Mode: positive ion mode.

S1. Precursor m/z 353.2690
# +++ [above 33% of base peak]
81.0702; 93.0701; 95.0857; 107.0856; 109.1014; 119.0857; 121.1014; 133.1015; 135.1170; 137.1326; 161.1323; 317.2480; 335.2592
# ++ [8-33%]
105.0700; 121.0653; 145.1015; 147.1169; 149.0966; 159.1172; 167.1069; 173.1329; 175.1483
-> Composition C21H37O4+; not identified further. Observed at 10.7 min.
Peak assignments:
  81.0702 C6H9+
  93.0701 C7H9+
  95.0857 C7H11+
  105.0700 C8H9+
  107.0856 C8H11+
  109.1014 C8H13+
  119.0857 C9H11+
  121.0653 C8H9O+
  121.1014 C9H13+
  135.1170 C10H15+
  137.1326 C10H17+
  145.1015 C11H13+
  147.1169 C11H15+
  149.0966 C10H13O+
  159.1172 C12H15+
  161.1323 C12H17+
  167.1069 C10H15O2+
  173.1329 C13H17+
  175.1483 C13H19+
  317.2480 C21H33O2+ loss of 2 H2O
  335.2592 C21H35O3+ loss of H2O

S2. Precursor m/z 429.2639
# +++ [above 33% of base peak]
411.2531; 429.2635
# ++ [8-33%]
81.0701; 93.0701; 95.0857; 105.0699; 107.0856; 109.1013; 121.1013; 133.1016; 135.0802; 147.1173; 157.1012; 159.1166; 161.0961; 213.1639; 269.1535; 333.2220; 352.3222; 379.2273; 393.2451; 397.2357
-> Composition C26H37O5+; not identified further. Observed at 10.8 min.
Peak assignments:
  81.0701 C6H9+
  93.0701 C7H9+
  95.0857 C7H11+
  105.0699 C8H9+
  107.0856 C8H11+
  109.1013 C8H13+
  121.1013 C9H13+
  135.0802 C9H11O+
  147.1173 C11H15+
  157.1012 C12H13+
  159.1166 C12H15+
  161.0961 C11H13O+
  213.1639 C16H21+
  269.1535 C18H21O2+
  333.2220 C24H29O+ loss of C2H8O4
  379.2273 C25H31O3+ loss of CH6O2
  411.2531 C26H35O4+ loss of H2O
  429.2635 C26H37O5+ (precursor)

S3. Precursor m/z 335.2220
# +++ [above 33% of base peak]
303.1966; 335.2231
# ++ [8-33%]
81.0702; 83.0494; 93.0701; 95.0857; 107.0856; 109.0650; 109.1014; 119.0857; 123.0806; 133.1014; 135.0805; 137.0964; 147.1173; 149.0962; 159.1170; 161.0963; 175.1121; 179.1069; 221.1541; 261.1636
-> C20H31O4+; most likely C20H30O4 as [M+H]+. No structure assigned. Observed at 10.7 min.
Peak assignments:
  81.0702 C6H9+
  83.0494 C5H7O+
  93.0701 C7H9+
  95.0857 C7H11+
  107.0856 C8H11+
  109.0650 C7H9O+
  109.1014 C8H13+
  119.0857 C9H11+
  123.0806 C8H11O+
  135.0805 C9H11O+
  137.0964 C9H13O+
  147.1173 C11H15+
  149.0962 C10H13O+
  159.1170 C12H15+
  161.0963 C11H13O+
  175.1121 C12H15O+
  179.1069 C11H15O2+
  221.1541 C14H21O2+
  303.1966 C19H27O3+ loss of CH4O
  335.2231 C20H31O4+ (precursor)

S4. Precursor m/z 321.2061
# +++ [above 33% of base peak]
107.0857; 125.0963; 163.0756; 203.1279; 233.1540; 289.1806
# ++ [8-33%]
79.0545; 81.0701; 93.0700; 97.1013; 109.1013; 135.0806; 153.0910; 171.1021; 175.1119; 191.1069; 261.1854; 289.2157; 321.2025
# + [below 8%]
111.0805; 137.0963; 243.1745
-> C19H29O4+; most likely C19H28O4 as [M+H]+. No structure assigned. Observed at 10.8 min.
Peak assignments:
  79.0545 C6H7+
  81.0701 C6H9+
  93.0700 C7H9+
  97.1013 C7H13+
  107.0857 C8H11+
  109.1013 C8H13+
  111.0805 C7H11O+
  125.0963 C8H13O+
  135.0806 C9H11O+
  137.0963 C9H13O+
  153.0910 C9H13O2+
  163.0756 C10H11O2+
  171.1021 C9H15O3+
  175.1119 C12H15O+
  191.1069 C12H15O2+
  203.1279 C10H19O4+
  233.1540 C15H21O2+ loss of C4H8O2
  243.1745 C17H23O+ loss of C2H6O3
  261.1854 C17H25O2+ loss of C2H4O2
  289.1806 C18H25O3+ loss of CH4O

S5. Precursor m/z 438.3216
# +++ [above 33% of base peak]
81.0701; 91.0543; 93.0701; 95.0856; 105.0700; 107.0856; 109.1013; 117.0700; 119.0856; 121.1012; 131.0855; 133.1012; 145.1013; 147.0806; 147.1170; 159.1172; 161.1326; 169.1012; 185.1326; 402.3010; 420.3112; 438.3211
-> Composition C25H44NO5+; not identified further. Observed at 10.6 min.
Peak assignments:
  81.0701 C6H9+
  91.0543 C7H7+
  93.0701 C7H9+
  95.0856 C7H11+
  105.0700 C8H9+
  107.0856 C8H11+
  109.1013 C8H13+
  117.0700 C9H9+
  119.0856 C9H11+
  121.1012 C9H13+
  131.0855 C10H11+
  145.1013 C11H13+
  147.0806 C10H11O+
  147.1170 C11H15+
  159.1172 C12H15+
  161.1326 C12H17+
  169.1012 C13H13+
  185.1326 C14H17+
  402.3010 C25H40NO3+ loss of 2 H2O
  420.3112 C25H42NO4+ loss of H2O
  438.3211 C25H44NO5+ (precursor)

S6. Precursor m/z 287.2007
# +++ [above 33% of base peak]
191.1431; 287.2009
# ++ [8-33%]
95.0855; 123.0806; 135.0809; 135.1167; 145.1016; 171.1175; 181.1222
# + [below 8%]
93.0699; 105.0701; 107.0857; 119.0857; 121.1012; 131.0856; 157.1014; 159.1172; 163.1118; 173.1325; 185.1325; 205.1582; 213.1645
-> Composition C19H27O2+; not identified further. Observed at 10.8 min.
Peak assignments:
  93.0699 C7H9+
  95.0855 C7H11+
  105.0701 C8H9+
  107.0857 C8H11+
  119.0857 C9H11+
  121.1012 C9H13+
  123.0806 C8H11O+
  131.0856 C10H11+
  135.0809 C9H11O+
  135.1167 C10H15+
  145.1016 C11H13+
  157.1014 C12H13+
  159.1172 C12H15+
  163.1118 C11H15O+
  171.1175 C13H15+
  173.1325 C13H17+
  181.1222 C11H17O2+
  185.1325 C14H17+
  191.1431 C13H19O+ loss of C6H8O
  205.1582 C14H21O+ loss of C5H6O
  213.1645 C16H21+ loss of C3H6O2
  287.2009 C19H27O2+ (precursor)

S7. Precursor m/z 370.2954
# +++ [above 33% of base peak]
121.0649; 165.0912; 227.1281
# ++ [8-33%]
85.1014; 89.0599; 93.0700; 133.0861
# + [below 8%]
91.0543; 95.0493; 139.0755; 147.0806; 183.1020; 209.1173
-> C21H40NO4+; most likely C21H36O4 as [M+NH4]+. No structure assigned. Class: Phenol ethers. Observed at 10.6 min.
Candidates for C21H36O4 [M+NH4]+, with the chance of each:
  CCCCCCC(C)(C)c1ccc(OCCOCCOCCO)cc1 (0.29)
  something else (0.71)
Peak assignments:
  85.1014 C6H13+
  93.0700 C7H9+
  95.0493 C6H7O+
  121.0649 C8H9O+
  139.0755 C8H11O2+
  147.0806 C10H11O+
  165.0912 C10H13O2+
  227.1281 C12H19O4+

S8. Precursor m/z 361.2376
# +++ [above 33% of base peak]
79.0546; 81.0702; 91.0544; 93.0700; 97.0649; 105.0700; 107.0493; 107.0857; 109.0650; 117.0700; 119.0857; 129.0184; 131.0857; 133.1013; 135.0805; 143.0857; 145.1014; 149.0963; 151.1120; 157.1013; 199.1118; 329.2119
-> Composition C22H33O4+; not identified further. Observed at 10.5 min.
Peak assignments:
  79.0546 C6H7+
  81.0702 C6H9+
  91.0544 C7H7+
  93.0700 C7H9+
  97.0649 C6H9O+
  105.0700 C8H9+
  107.0493 C7H7O+
  107.0857 C8H11+
  109.0650 C7H9O+
  117.0700 C9H9+
  119.0857 C9H11+
  129.0184 C5H5O4+
  131.0857 C10H11+
  135.0805 C9H11O+
  143.0857 C11H11+
  145.1014 C11H13+
  149.0963 C10H13O+
  151.1120 C10H15O+
  157.1013 C12H13+
  199.1118 C14H15O+
  329.2119 C21H29O3+ loss of CH4O

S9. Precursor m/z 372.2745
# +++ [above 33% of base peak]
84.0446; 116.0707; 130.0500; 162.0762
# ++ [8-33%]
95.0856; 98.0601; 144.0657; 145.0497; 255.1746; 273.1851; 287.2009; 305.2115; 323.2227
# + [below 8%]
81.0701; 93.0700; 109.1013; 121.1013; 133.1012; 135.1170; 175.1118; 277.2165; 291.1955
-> C20H38NO5+; most likely C20H37NO5 as [M+H]+. No structure assigned. Class: Carboxylic acids and derivatives. Observed at 10.5 min.
Peak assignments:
  81.0701 C6H9+
  84.0446 C4H6NO+
  93.0700 C7H9+
  95.0856 C7H11+
  98.0601 C5H8NO+
  109.1013 C8H13+
  116.0707 C5H10NO2+
  121.1013 C9H13+
  130.0500 C5H8NO3+
  135.1170 C10H15+
  144.0657 C6H10NO3+
  145.0497 C6H9O4+
  162.0762 C6H12NO4+
  175.1118 C12H15O+
  255.1746 C18H23O+
  273.1851 C18H25O2+ loss of C2H13NO3
  277.2165 C18H29O2+ loss of C2H9NO3
  287.2009 C19H27O2+ loss of CH11NO3
  291.1955 C18H27O3+ loss of C2H11NO2
  305.2115 C19H29O3+ loss of CH9NO2
  323.2227 C19H31O4+ loss of CH7NO

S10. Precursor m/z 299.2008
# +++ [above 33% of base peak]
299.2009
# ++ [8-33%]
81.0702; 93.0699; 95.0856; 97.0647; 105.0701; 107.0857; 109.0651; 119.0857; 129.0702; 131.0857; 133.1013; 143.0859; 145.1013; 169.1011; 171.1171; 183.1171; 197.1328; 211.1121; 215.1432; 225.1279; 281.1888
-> Composition C20H27O2+; not identified further. Observed at 10.7 min.
Candidates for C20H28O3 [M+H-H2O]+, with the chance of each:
  CCC=CCC1C(=O)C=CC1CC=CCC=CCCCC(=O)O (0.04)
  CCCCCC=CC=C1C(=O)CC=C1CC=CCCCC(=O)O (0.03)
  something else (0.93)
Peak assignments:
  81.0702 C6H9+
  93.0699 C7H9+
  95.0856 C7H11+
  97.0647 C6H9O+
  105.0701 C8H9+
  107.0857 C8H11+
  109.0651 C7H9O+
  119.0857 C9H11+
  129.0702 C10H9+
  131.0857 C10H11+
  143.0859 C11H11+
  145.1013 C11H13+
  169.1011 C13H13+
  171.1171 C13H15+
  183.1171 C14H15+
  197.1328 C15H17+
  211.1121 C15H15O+ loss of C5H12O
  215.1432 C15H19O+ loss of C5H8O
  225.1279 C16H17O+ loss of C4H10O
  299.2009 C20H27O2+ (precursor)

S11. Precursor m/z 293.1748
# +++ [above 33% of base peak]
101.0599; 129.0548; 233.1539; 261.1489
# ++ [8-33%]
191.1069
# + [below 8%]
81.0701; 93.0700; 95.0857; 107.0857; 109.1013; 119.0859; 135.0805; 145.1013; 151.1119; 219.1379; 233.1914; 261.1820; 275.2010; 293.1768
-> C17H25O4+; most likely C17H24O4 as [M+H]+. No structure assigned. Observed at 10.6 min.
Candidates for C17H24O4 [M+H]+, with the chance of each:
  COC(=O)CCCC(=O)c1cc(C(C)C)c(OC)cc1C (0.11)
  methyl 5-(4-ethoxy-2,3,6-trimethylphenyl)-5-oxopentanoate, CCOc1cc(C)c(C(=O)CCCC(=O)OC)c(C)c1C (0.06)
  something else (0.83)
Peak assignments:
  95.0857 C7H11+
  101.0599 C5H9O2+
  129.0548 C6H9O3+
  191.1069 C12H15O2+
  219.1379 C14H19O2+ loss of C3H6O2
  233.1539 C15H21O2+ loss of C2H4O2
  261.1489 C16H21O3+ loss of CH4O
  293.1768 C17H25O4+ (precursor)

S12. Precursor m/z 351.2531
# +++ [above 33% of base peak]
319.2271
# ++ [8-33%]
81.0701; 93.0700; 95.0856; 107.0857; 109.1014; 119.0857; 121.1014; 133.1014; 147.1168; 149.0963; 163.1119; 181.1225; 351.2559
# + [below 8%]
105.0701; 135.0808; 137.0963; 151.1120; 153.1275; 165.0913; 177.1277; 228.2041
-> C21H35O4+; most likely C21H34O4 as [M+H]+. No structure assigned. Observed at 10.5 min.
Peak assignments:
  81.0701 C6H9+
  93.0700 C7H9+
  95.0856 C7H11+
  105.0701 C8H9+
  107.0857 C8H11+
  109.1014 C8H13+
  119.0857 C9H11+
  121.1014 C9H13+
  135.0808 C9H11O+
  137.0963 C9H13O+
  147.1168 C11H15+
  149.0963 C10H13O+
  151.1120 C10H15O+
  153.1275 C10H17O+
  163.1119 C11H15O+
  165.0913 C10H13O2+
  177.1277 C12H17O+
  181.1225 C11H17O2+
  319.2271 C20H31O3+ loss of CH4O
  351.2559 C21H35O4+ (precursor)

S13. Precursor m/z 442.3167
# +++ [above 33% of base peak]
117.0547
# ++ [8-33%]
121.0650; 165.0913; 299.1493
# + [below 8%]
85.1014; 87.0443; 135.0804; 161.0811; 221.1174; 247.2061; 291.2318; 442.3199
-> C24H44NO6+; most likely C24H40O6 as [M+NH4]+. No structure assigned. Class: Phenol ethers. Observed at 10.9 min.
Candidates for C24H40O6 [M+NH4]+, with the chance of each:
  CCCCCCCCCc1ccc(OCCOCCOCCOCC(=O)OC)cc1 (0.43)
  CCCCCCC(C)(C)c1ccc(OCCOCCOCCOCC(=O)OC)cc1 (in silico) (0.04)
  something else (0.53)
Peak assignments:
  85.1014 C6H13+
  87.0443 C4H7O2+
  117.0547 C5H9O3+
  121.0650 C8H9O+
  165.0913 C10H13O2+
  221.1174 C13H17O3+
  291.2318 C19H31O2+
  299.1493 C15H23O6+
  442.3199 C24H44NO6+ (precursor)

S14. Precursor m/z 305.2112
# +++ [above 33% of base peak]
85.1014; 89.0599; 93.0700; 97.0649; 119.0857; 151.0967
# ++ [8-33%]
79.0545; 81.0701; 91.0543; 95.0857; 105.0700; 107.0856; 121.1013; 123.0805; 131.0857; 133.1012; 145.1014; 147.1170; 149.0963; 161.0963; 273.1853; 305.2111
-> Composition C19H29O3+; not identified further. Observed at 10.6 min.
Peak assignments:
  79.0545 C6H7+
  81.0701 C6H9+
  85.1014 C6H13+
  91.0543 C7H7+
  93.0700 C7H9+
  95.0857 C7H11+
  97.0649 C6H9O+
  105.0700 C8H9+
  107.0856 C8H11+
  119.0857 C9H11+
  121.1013 C9H13+
  123.0805 C8H11O+
  131.0857 C10H11+
  145.1014 C11H13+
  147.1170 C11H15+
  149.0963 C10H13O+
  161.0963 C11H13O+
  273.1853 C18H25O2+ loss of CH4O
  305.2111 C19H29O3+ (precursor)

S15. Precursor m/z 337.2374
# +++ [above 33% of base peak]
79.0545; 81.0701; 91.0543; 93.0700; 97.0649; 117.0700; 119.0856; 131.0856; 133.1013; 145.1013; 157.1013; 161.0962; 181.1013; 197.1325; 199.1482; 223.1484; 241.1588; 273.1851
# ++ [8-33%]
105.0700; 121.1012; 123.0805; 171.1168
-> C20H33O4+; most likely C20H32O4 as [M+H]+. No structure assigned. Observed at 10.6 min.
Peak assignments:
  79.0545 C6H7+
  81.0701 C6H9+
  91.0543 C7H7+
  93.0700 C7H9+
  97.0649 C6H9O+
  105.0700 C8H9+
  117.0700 C9H9+
  119.0856 C9H11+
  121.1012 C9H13+
  123.0805 C8H11O+
  131.0856 C10H11+
  145.1013 C11H13+
  157.1013 C12H13+
  161.0962 C11H13O+
  171.1168 C13H15+
  181.1013 C14H13+
  223.1484 C17H19+
  241.1588 C17H21O+ loss of C3H12O3
  273.1851 C18H25O2+ loss of C2H8O2

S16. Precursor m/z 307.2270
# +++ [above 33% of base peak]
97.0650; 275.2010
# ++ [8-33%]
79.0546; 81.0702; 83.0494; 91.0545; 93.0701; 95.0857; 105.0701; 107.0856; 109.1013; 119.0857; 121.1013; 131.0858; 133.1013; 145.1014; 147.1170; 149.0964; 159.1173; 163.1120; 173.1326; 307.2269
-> Composition C19H31O3+; not identified further. Observed at 10.7 min.
Peak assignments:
  79.0546 C6H7+
  81.0702 C6H9+
  83.0494 C5H7O+
  91.0545 C7H7+
  93.0701 C7H9+
  95.0857 C7H11+
  97.0650 C6H9O+
  105.0701 C8H9+
  107.0856 C8H11+
  109.1013 C8H13+
  119.0857 C9H11+
  121.1013 C9H13+
  131.0858 C10H11+
  145.1014 C11H13+
  147.1170 C11H15+
  149.0964 C10H13O+
  159.1173 C12H15+
  163.1120 C11H15O+
  173.1326 C13H17+
  275.2010 C18H27O2+ loss of CH4O
  307.2269 C19H31O3+ (precursor)

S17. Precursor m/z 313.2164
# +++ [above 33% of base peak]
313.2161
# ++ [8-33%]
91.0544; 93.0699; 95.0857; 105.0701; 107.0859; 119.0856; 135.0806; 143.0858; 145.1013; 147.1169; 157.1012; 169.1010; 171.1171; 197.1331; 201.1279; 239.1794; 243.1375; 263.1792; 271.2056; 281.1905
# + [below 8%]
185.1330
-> Composition C21H29O2+; not identified further. Observed at 10.8 min.
Peak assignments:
  91.0544 C7H7+
  93.0699 C7H9+
  95.0857 C7H11+
  105.0701 C8H9+
  107.0859 C8H11+
  119.0856 C9H11+
  135.0806 C9H11O+
  143.0858 C11H11+
  145.1013 C11H13+
  147.1169 C11H15+
  157.1012 C12H13+
  169.1010 C13H13+
  171.1171 C13H15+
  185.1330 C14H17+
  197.1331 C15H17+
  201.1279 C14H17O+
  239.1794 C18H23+ loss of C3H6O2
  243.1375 C16H19O2+ loss of C5H10
  263.1792 C20H23+ loss of CH6O2
  271.2056 C19H27O+ loss of C2H2O
  281.1905 C20H25O+ loss of CH4O
  313.2161 C21H29O2+ (precursor)

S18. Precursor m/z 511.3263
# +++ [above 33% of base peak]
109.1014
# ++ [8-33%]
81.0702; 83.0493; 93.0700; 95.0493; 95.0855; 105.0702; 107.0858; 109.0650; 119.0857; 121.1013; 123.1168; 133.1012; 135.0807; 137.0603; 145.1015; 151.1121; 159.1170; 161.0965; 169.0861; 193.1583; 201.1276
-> Composition C28H47O8+; not identified further. Observed at 10.5 min.
Peak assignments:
  81.0702 C6H9+
  83.0493 C5H7O+
  93.0700 C7H9+
  95.0493 C6H7O+
  95.0855 C7H11+
  105.0702 C8H9+
  107.0858 C8H11+
  109.0650 C7H9O+
  109.1014 C8H13+
  119.0857 C9H11+
  121.1013 C9H13+
  123.1168 C9H15+
  135.0807 C9H11O+
  137.0603 C8H9O2+
  145.1015 C11H13+
  151.1121 C10H15O+
  159.1170 C12H15+
  161.0965 C11H13O+
  169.0861 C9H13O3+
  193.1583 C13H21O+
  201.1276 C14H17O+

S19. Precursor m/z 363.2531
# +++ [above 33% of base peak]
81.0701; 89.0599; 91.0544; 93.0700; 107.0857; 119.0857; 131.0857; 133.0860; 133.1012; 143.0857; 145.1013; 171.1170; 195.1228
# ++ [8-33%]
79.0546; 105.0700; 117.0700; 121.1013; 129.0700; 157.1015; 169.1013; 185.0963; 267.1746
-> C22H35O4+; most likely C22H34O4 as [M+H]+. No structure assigned. Observed at 10.7 min.
Peak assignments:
  79.0546 C6H7+
  81.0701 C6H9+
  91.0544 C7H7+
  93.0700 C7H9+
  105.0700 C8H9+
  107.0857 C8H11+
  117.0700 C9H9+
  119.0857 C9H11+
  121.1013 C9H13+
  129.0700 C10H9+
  131.0857 C10H11+
  143.0857 C11H11+
  145.1013 C11H13+
  157.1015 C12H13+
  169.1013 C13H13+
  171.1170 C13H15+
  185.0963 C13H13O+
  267.1746 C19H23O+ loss of C3H12O3

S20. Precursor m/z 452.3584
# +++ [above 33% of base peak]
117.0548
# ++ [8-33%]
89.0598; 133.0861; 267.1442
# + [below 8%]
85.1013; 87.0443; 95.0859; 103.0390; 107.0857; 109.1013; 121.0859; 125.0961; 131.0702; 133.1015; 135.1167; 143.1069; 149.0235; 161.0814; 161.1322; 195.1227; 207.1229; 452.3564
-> C23H50NO7+; most likely C23H46O7 as [M+NH4]+. No structure assigned. Class: Carboxylic acids and derivatives. Observed at 10.9 min.
Candidates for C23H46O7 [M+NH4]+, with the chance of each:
  CCCCCCCCCCCCOCCOCCOCCOCCOCC(=O)OC (0.18)
  something else (0.82)
Peak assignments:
  85.1013 C6H13+
  87.0443 C4H7O2+
  89.0598 C4H9O2+
  103.0390 C4H7O3+
  107.0857 C8H11+
  109.1013 C8H13+
  117.0548 C5H9O3+
  125.0961 C8H13O+
  143.1069 C8H15O2+
  161.0814 C7H13O4+
  195.1227 C8H19O5+
  207.1229 C9H19O5+
  267.1442 C11H23O7+
  452.3564 C23H50NO7+ (precursor)

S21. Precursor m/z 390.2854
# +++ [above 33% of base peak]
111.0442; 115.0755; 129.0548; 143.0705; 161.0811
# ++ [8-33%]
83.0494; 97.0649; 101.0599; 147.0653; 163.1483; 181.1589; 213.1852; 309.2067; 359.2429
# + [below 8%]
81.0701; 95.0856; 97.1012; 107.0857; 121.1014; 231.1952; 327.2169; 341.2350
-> C20H40NO6+; most likely C20H36O6 as [M+NH4]+. No structure assigned. Class: Fatty Acyls. Observed at 10.7 min.
Peak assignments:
  83.0494 C5H7O+
  97.0649 C6H9O+
  101.0599 C5H9O2+
  107.0857 C8H11+
  111.0442 C6H7O2+
  115.0755 C6H11O2+
  121.1014 C9H13+
  129.0548 C6H9O3+
  143.0705 C7H11O3+
  147.0653 C6H11O4+
  161.0811 C7H13O4+
  163.1483 C12H19+
  181.1589 C12H21O+
  213.1852 C13H25O2+
  309.2067 C18H29O4+ loss of C2H11NO2
  327.2169 C18H31O5+ loss of C2H9NO
  359.2429 C19H35O6+ loss of CH5N

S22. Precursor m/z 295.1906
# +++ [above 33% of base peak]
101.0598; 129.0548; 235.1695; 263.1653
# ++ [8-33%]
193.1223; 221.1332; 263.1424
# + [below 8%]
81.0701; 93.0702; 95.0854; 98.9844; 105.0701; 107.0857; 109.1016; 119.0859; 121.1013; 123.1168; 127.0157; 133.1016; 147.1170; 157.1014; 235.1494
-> C17H27O4+; most likely C17H26O4 as [M+H]+. No structure assigned. Observed at 10.6 min.
Peak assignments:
  81.0701 C6H9+
  95.0854 C7H11+
  101.0598 C5H9O2+
  109.1016 C8H13+
  119.0859 C9H11+
  129.0548 C6H9O3+
  193.1223 C12H17O2+
  235.1695 C15H23O2+ loss of C2H4O2
  263.1653 C16H23O3+ loss of CH4O

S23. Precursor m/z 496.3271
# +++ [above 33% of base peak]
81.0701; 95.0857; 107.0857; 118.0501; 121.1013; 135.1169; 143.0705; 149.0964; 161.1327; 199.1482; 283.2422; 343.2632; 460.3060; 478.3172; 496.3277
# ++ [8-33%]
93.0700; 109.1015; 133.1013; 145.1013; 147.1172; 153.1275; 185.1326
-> Composition C27H46NO7+; not identified further. Observed at 10.7 min.
Peak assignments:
  81.0701 C6H9+
  93.0700 C7H9+
  95.0857 C7H11+
  107.0857 C8H11+
  109.1015 C8H13+
  118.0501 C4H8NO3+
  121.1013 C9H13+
  135.1169 C10H15+
  143.0705 C7H11O3+
  145.1013 C11H13+
  147.1172 C11H15+
  149.0964 C10H13O+
  153.1275 C10H17O+
  161.1327 C12H17+
  185.1326 C14H17+
  199.1482 C15H19+
  283.2422 C21H31+
  343.2632 C23H35O2+
  460.3060 C27H42NO5+ loss of 2 H2O
  478.3172 C27H44NO6+ loss of H2O
  496.3277 C27H46NO7+ (precursor)

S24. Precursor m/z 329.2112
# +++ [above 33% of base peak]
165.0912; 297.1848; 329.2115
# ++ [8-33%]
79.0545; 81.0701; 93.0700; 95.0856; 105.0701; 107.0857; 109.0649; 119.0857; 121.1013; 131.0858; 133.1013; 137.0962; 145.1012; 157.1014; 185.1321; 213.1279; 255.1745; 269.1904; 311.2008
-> Composition C21H29O3+; not identified further. Observed at 10.5 min.
Peak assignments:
  79.0545 C6H7+
  81.0701 C6H9+
  93.0700 C7H9+
  95.0856 C7H11+
  105.0701 C8H9+
  107.0857 C8H11+
  109.0649 C7H9O+
  119.0857 C9H11+
  121.1013 C9H13+
  131.0858 C10H11+
  137.0962 C9H13O+
  145.1012 C11H13+
  157.1014 C12H13+
  165.0912 C10H13O2+
  185.1321 C14H17+
  213.1279 C15H17O+
  255.1745 C18H23O+ loss of C3H6O2
  269.1904 C19H25O+ loss of C2H4O2
  297.1848 C20H25O2+ loss of CH4O
  311.2008 C21H27O2+ loss of H2O
  329.2115 C21H29O3+ (precursor)

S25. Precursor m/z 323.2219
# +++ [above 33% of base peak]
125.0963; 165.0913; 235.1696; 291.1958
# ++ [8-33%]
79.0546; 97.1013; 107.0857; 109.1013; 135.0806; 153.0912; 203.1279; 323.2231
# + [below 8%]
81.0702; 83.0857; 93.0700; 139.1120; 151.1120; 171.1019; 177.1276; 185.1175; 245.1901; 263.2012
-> C19H31O4+; most likely C19H30O4 as [M+H]+. No structure assigned. Observed at 10.8 min.
Peak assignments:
  79.0546 C6H7+
  81.0702 C6H9+
  83.0857 C6H11+
  93.0700 C7H9+
  97.1013 C7H13+
  107.0857 C8H11+
  109.1013 C8H13+
  125.0963 C8H13O+
  135.0806 C9H11O+
  139.1120 C9H15O+
  153.0912 C9H13O2+
  165.0913 C10H13O2+
  171.1019 C9H15O3+
  177.1276 C12H17O+
  185.1175 C10H17O3+
  203.1279 C10H19O4+
  235.1696 C15H23O2+ loss of C4H8O2
  263.2012 C17H27O2+ loss of C2H4O2
  291.1958 C18H27O3+ loss of CH4O
  323.2231 C19H31O4+ (precursor)

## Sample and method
Source given for the study: Ocean Environmental Samples
Mass spectrometer: Q Exactive
Sample metadata: method: Q Exactive
Project: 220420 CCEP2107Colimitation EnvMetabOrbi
Keywords: Ocean
Accession: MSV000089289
